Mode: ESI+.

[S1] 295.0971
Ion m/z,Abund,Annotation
123.0805,176,
131.0491,402,C9H7O+ (loss of C9H8O3)
133.0283,435,C8H5O2+ (loss of C10H10O2)
145.0285,154,C9H5O2+ (loss of C9H10O2)
147.0441,412,C9H7O2+ (loss of C9H8O2)
221.0960,163,C16H13O+ (loss of C2H2O3)
231.0809,677,C17H11O+ (loss of CH2O2 + H2O)
237.1100,381,
259.0757,1000,C18H11O2+ (loss of 2 H2O)
277.0862,786,C18H13O3+ (loss of H2O)
Annotation: Tentative composition C18H15O4+. RT = 3.1 min

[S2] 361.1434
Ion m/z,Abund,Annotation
107.0493,416,C7H7O+
121.0648,202,C8H9O+
169.1012,206,C13H13+ (loss of C10H8O4)
197.0964,494,C14H13O+ (loss of C9H8O3)
225.0910,784,C15H13O2+ (loss of C8H8O2)
239.1063,254,C16H15O2+ (loss of C7H6O2)
253.0863,927,C16H13O3+ (loss of C7H8O)
325.1226,214,C23H17O2+ (loss of 2 H2O)
331.1334,252,C22H19O3+ (loss of CH2O)
343.1323,1000,C23H19O3+ (loss of H2O)
Annotation: Level 4: C23H21O4+. RT = 3.1 min

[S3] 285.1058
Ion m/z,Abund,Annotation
107.0492,306,C7H7O+ (loss of C9H10N2S)
179.0639,1000,C9H11N2S+ (loss of C7H6O)
285.1058,143,precursor
Annotation: C16H17N2OS+; most likely C16H16N2OS as [M+H]+. No structure assigned. RT = 3.1 min

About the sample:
Organism or sample type: Marinobacter
MS platform: Q Exactive
Preparation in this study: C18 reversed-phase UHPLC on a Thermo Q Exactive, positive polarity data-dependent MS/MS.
This injection: treatment: iron 3 mM
Project: Bacterial inhibitory zone exp 20190118
